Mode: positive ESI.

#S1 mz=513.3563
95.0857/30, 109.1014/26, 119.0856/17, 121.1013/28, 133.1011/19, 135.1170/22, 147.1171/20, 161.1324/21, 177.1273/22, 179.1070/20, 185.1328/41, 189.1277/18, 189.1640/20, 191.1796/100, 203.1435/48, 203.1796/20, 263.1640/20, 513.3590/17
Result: Ion C32H49O5+; neutral C32H48O5, RDBE 9; structure open. Observed at 8.3 min.
Assigned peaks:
  m/z 95.0857 C7H11+
  m/z 109.1014 C8H13+
  m/z 119.0856 C9H11+
  m/z 121.1013 C9H13+
  m/z 133.1011 C10H13+
  m/z 135.1170 C10H15+
  m/z 147.1171 C11H15+
  m/z 161.1324 C12H17+
  m/z 177.1273 C12H17O+
  m/z 179.1070 C11H15O2+
  m/z 185.1328 C14H17+
  m/z 189.1277 C13H17O+
  m/z 189.1640 C14H21+
  m/z 191.1796 C14H23+
  m/z 203.1435 C14H19O+
  m/z 203.1796 C15H23+
  m/z 263.1640 C16H23O3+
  m/z 513.3590 precursor

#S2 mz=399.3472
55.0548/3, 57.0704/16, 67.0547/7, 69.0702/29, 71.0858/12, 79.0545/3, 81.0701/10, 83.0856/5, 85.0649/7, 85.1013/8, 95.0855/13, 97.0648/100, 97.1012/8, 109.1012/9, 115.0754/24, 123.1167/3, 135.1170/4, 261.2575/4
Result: C24H47O4+; most likely C24H46O4 as [M+H]+. No structure assigned. (p = 0.85). Observed at 8.4 min.
Assigned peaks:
  m/z 57.0704 C4H9+
  m/z 67.0547 C5H7+
  m/z 69.0702 C5H9+
  m/z 71.0858 C5H11+
  m/z 81.0701 C6H9+
  m/z 83.0856 C6H11+
  m/z 85.0649 C5H9O+
  m/z 85.1013 C6H13+
  m/z 95.0855 C7H11+
  m/z 97.0648 C6H9O+
  m/z 97.1012 C7H13+
  m/z 109.1012 C8H13+
  m/z 115.0754 C6H11O2+
  m/z 135.1170 C10H15+

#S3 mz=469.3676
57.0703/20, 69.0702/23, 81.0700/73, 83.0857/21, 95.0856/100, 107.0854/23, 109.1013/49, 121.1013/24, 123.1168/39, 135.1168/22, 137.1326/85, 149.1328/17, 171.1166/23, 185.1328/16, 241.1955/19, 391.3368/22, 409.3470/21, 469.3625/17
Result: Ion formula C31H49O3+; adduct and structure open. (p = 1.00). Observed at 8.4 min.
Assigned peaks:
  m/z 57.0703 C4H9+
  m/z 69.0702 C5H9+
  m/z 81.0700 C6H9+
  m/z 83.0857 C6H11+
  m/z 95.0856 C7H11+
  m/z 107.0854 C8H11+
  m/z 109.1013 C8H13+
  m/z 121.1013 C9H13+
  m/z 123.1168 C9H15+
  m/z 135.1168 C10H15+
  m/z 137.1326 C10H17+
  m/z 149.1328 C11H17+
  m/z 171.1166 C13H15+
  m/z 185.1328 C14H17+
  m/z 241.1955 C18H25+
  m/z 391.3368 C29H43+ (C2H6O3 lost)
  m/z 409.3470 C29H45O+ (C2H4O2 lost)
  m/z 469.3625 precursor

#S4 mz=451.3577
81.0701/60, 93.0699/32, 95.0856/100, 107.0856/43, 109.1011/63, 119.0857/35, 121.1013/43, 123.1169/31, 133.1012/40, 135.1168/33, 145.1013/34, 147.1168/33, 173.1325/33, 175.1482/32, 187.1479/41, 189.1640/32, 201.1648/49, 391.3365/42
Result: Ion formula C31H47O2+; adduct and structure open. Likely class: Prenol lipids. (p = 1.00). Observed at 8.5 min.
Assigned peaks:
  m/z 81.0701 C6H9+
  m/z 93.0699 C7H9+
  m/z 95.0856 C7H11+
  m/z 107.0856 C8H11+
  m/z 109.1011 C8H13+
  m/z 119.0857 C9H11+
  m/z 121.1013 C9H13+
  m/z 123.1169 C9H15+
  m/z 133.1012 C10H13+
  m/z 135.1168 C10H15+
  m/z 145.1013 C11H13+
  m/z 147.1168 C11H15+
  m/z 173.1325 C13H17+
  m/z 175.1482 C13H19+
  m/z 187.1479 C14H19+
  m/z 189.1640 C14H21+
  m/z 201.1648 C15H21+
  m/z 391.3365 C29H43+ (C2H4O2 lost)

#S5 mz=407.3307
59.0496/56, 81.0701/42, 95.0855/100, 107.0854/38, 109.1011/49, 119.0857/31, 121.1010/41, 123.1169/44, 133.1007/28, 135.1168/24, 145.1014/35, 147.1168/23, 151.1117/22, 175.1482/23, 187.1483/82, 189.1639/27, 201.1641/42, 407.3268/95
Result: No confident match or formula. Observed at 8.6 min.

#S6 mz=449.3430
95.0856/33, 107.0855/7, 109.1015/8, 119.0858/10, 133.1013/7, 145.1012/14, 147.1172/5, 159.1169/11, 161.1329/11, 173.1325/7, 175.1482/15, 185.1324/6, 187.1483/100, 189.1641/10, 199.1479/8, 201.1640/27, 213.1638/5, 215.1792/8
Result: Level 4: C31H45O2+. Observed at 8.6 min.
Assigned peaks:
  m/z 95.0856 C7H11+
  m/z 107.0855 C8H11+
  m/z 109.1015 C8H13+
  m/z 119.0858 C9H11+
  m/z 133.1013 C10H13+
  m/z 145.1012 C11H13+
  m/z 147.1172 C11H15+
  m/z 159.1169 C12H15+
  m/z 161.1329 C12H17+
  m/z 173.1325 C13H17+
  m/z 175.1482 C13H19+
  m/z 185.1324 C14H17+
  m/z 187.1483 C14H19+
  m/z 189.1641 C14H21+
  m/z 199.1479 C15H19+
  m/z 201.1640 C15H21+
  m/z 213.1638 C16H21+
  m/z 215.1792 C16H23+

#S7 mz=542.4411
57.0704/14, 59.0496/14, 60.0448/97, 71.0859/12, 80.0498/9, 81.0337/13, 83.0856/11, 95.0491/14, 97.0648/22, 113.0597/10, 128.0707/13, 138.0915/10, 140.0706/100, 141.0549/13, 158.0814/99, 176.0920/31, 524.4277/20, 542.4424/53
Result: Tentative composition C31H60NO6+. (p = 0.78). Observed at 8.6 min.
Assigned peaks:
  m/z 57.0704 C4H9+
  m/z 59.0496 C3H7O+
  m/z 60.0448 C2H6NO+
  m/z 71.0859 C5H11+
  m/z 80.0498 C5H6N+
  m/z 81.0337 C5H5O+
  m/z 83.0856 C6H11+
  m/z 95.0491 C6H7O+
  m/z 97.0648 C6H9O+
  m/z 113.0597 C6H9O2+
  m/z 128.0707 C6H10NO2+
  m/z 138.0915 C8H12NO+
  m/z 140.0706 C7H10NO2+
  m/z 141.0549 C7H9O3+
  m/z 158.0814 C7H12NO3+
  m/z 176.0920 C7H14NO4+
  m/z 542.4424 precursor

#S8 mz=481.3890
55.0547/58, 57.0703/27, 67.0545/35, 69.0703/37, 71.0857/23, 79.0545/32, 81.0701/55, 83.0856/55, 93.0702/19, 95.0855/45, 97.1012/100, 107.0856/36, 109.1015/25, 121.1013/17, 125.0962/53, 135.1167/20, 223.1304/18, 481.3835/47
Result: Ion formula C29H53O5+; adduct and structure open. Likely class: Glycerolipids. (p = 0.93). Observed at 8.6 min.
Assigned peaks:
  m/z 55.0547 C4H7+
  m/z 57.0703 C4H9+
  m/z 67.0545 C5H7+
  m/z 69.0703 C5H9+
  m/z 71.0857 C5H11+
  m/z 79.0545 C6H7+
  m/z 81.0701 C6H9+
  m/z 83.0856 C6H11+
  m/z 93.0702 C7H9+
  m/z 95.0855 C7H11+
  m/z 97.1012 C7H13+
  m/z 107.0856 C8H11+
  m/z 109.1015 C8H13+
  m/z 121.1013 C9H13+
  m/z 135.1167 C10H15+
  m/z 481.3835 precursor

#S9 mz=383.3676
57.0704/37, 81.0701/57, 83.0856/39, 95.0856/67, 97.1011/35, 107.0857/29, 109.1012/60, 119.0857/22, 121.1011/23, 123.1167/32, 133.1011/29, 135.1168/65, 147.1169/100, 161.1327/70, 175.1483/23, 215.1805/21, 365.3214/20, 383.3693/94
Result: Ion formula C28H47+; adduct and structure open. (p = 1.00). Observed at 8.7 min.
Assigned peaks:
  m/z 57.0704 C4H9+
  m/z 81.0701 C6H9+
  m/z 83.0856 C6H11+
  m/z 95.0856 C7H11+
  m/z 97.1011 C7H13+
  m/z 107.0857 C8H11+
  m/z 109.1012 C8H13+
  m/z 119.0857 C9H11+
  m/z 121.1011 C9H13+
  m/z 123.1167 C9H15+
  m/z 133.1011 C10H13+
  m/z 135.1168 C10H15+
  m/z 147.1169 C11H15+
  m/z 161.1327 C12H17+
  m/z 175.1483 C13H19+
  m/z 215.1805 C16H23+ (C12H24 lost)
  m/z 383.3693 precursor
Structure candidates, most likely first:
  Campesterol, CC(C)C(C)CCC(C)C1CCC2C3CC=C4CC(O)CCC4(C)C3CCC12C as [M+H-H2O]+ (0.26)
  6alpha-hydroxycampestanol, CC(C)C(C)CCC(C)C1CCC2C3CC(O)C4CC(O)CCC4(C)C3CCC12C as [M+H-2H2O]+ (0.04)
  not listed (0.70)

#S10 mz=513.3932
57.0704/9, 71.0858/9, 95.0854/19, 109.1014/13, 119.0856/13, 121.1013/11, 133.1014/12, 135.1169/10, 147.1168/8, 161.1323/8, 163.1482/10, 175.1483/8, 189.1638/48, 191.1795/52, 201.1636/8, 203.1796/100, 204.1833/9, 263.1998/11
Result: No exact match. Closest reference: Ursolic acid 3-acetate, CC(=O)OC1CCC2(C)C(CCC3(C)C2CC=C2C4C(C)C(C)CCC4(C(=O)O)CCC23C)C1(C)C ([M+H]+ 499.3782), shifted by +14.0157 (+CH2). Formula C33H52O4, [M+H]+. Most simply one more CH2 (methylated form or homolog), position undetermined. The link is tentative. Observed at 8.7 min.
Assigned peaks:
  m/z 95.0854 C7H11+
  m/z 109.1014 C8H13+
  m/z 119.0856 C9H11+
  m/z 121.1013 C9H13+
  m/z 133.1014 C10H13+
  m/z 135.1169 C10H15+
  m/z 147.1168 C11H15+
  m/z 161.1323 C12H17+
  m/z 163.1482 C12H19+
  m/z 175.1483 C13H19+
  m/z 189.1638 C14H21+
  m/z 191.1795 C14H23+
  m/z 201.1636 C15H21+
  m/z 203.1796 C15H23+
  m/z 263.1998 C17H27O2+

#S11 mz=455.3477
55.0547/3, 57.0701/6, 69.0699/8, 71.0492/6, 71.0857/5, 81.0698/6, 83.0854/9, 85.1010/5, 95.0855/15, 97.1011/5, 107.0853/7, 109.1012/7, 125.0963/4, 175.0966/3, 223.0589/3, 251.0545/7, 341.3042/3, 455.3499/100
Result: Tentative composition C25H47N2O5+. (p = 0.59). Observed at 8.8 min.
Assigned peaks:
  m/z 55.0547 C4H7+
  m/z 57.0701 C4H9+
  m/z 69.0699 C5H9+
  m/z 71.0492 C4H7O+
  m/z 71.0857 C5H11+
  m/z 81.0698 C6H9+
  m/z 83.0854 C6H11+
  m/z 85.1010 C6H13+
  m/z 95.0855 C7H11+
  m/z 97.1011 C7H13+
  m/z 107.0853 C8H11+
  m/z 109.1012 C8H13+
  m/z 175.0966 C8H15O4+
  m/z 341.3042 C21H41O3+ (C4H6N2O2 lost)
  m/z 455.3499 precursor

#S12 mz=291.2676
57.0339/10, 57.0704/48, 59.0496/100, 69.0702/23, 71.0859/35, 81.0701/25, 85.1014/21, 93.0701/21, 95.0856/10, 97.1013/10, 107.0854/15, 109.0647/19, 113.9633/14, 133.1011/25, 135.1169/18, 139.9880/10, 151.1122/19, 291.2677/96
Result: Ion formula C20H35O+; adduct and structure open. (p = 0.95). Observed at 8.8 min.
Assigned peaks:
  m/z 57.0339 C3H5O+
  m/z 57.0704 C4H9+
  m/z 59.0496 C3H7O+
  m/z 69.0702 C5H9+
  m/z 71.0859 C5H11+
  m/z 81.0701 C6H9+
  m/z 85.1014 C6H13+
  m/z 93.0701 C7H9+ (C13H26O lost)
  m/z 95.0856 C7H11+ (C13H24O lost)
  m/z 97.1013 C7H13+ (C13H22O lost)
  m/z 107.0854 C8H11+ (C12H24O lost)
  m/z 109.0647 C7H9O+ (C13H26 lost)
  m/z 133.1011 C10H13+ (C10H22O lost)
  m/z 135.1169 C10H15+ (C10H20O lost)
  m/z 151.1122 C10H15O+ (C10H20 lost)
  m/z 291.2677 precursor

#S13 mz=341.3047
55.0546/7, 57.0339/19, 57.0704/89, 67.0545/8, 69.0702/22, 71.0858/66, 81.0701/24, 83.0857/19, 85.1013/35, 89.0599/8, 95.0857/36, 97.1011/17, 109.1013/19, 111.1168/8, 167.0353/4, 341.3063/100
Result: Ion formula C21H41O3+; adduct and structure open. (p = 1.00). Observed at 8.9 min.
Assigned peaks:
  m/z 55.0546 C4H7+
  m/z 57.0339 C3H5O+
  m/z 57.0704 C4H9+
  m/z 67.0545 C5H7+
  m/z 69.0702 C5H9+
  m/z 71.0858 C5H11+
  m/z 81.0701 C6H9+
  m/z 83.0857 C6H11+
  m/z 85.1013 C6H13+
  m/z 95.0857 C7H11+
  m/z 97.1011 C7H13+
  m/z 109.1013 C8H13+
  m/z 111.1168 C8H15+
  m/z 341.3063 precursor

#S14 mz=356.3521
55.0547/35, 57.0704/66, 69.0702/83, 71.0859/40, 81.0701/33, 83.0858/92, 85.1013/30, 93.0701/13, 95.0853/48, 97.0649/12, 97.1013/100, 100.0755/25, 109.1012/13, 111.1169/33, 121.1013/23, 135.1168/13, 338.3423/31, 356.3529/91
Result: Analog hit: FA 22:1 | [M+H]+ | delta +17.0265 | +H3N. That gives C22H46NO2+. Most simply ammonia added, most simply the ammonium adduct of the same compound, position undetermined. Treat the relationship as a lead only. Observed at 9.1 min.
Assigned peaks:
  m/z 55.0547 C4H7+
  m/z 57.0704 C4H9+
  m/z 69.0702 C5H9+
  m/z 71.0859 C5H11+
  m/z 81.0701 C6H9+
  m/z 83.0858 C6H11+
  m/z 85.1013 C6H13+
  m/z 93.0701 C7H9+
  m/z 95.0853 C7H11+
  m/z 97.0649 C6H9O+
  m/z 97.1013 C7H13+
  m/z 100.0755 C5H10NO+
  m/z 109.1012 C8H13+
  m/z 111.1169 C8H15+
  m/z 121.1013 C9H13+
  m/z 135.1168 C10H15+
  m/z 338.3423 C22H44NO+ (H2O lost)
  m/z 356.3529 precursor

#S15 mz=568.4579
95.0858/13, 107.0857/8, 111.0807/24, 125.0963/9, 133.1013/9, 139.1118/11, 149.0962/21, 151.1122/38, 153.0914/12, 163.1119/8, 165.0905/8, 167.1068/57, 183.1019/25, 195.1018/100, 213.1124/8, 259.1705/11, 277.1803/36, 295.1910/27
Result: C33H62NO6+; most likely C33H58O6 as [M+NH4]+. No structure assigned. (p = 0.94). Observed at 9.4 min.
Assigned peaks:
  m/z 95.0858 C7H11+
  m/z 107.0857 C8H11+
  m/z 111.0807 C7H11O+
  m/z 133.1013 C10H13+
  m/z 139.1118 C9H15O+
  m/z 149.0962 C10H13O+
  m/z 151.1122 C10H15O+
  m/z 153.0914 C9H13O2+
  m/z 163.1119 C11H15O+
  m/z 165.0905 C10H13O2+
  m/z 167.1068 C10H15O2+
  m/z 183.1019 C10H15O3+
  m/z 195.1018 C11H15O3+
  m/z 213.1124 C11H17O4+
  m/z 259.1705 C17H23O2+
  m/z 277.1803 C17H25O3+
  m/z 295.1910 C17H27O4+

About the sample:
Mass spectrometer: Q Exactive
This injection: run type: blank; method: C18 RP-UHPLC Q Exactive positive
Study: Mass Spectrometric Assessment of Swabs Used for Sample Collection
Tags: Swab, metabolomics, GNPS, feces
Accession: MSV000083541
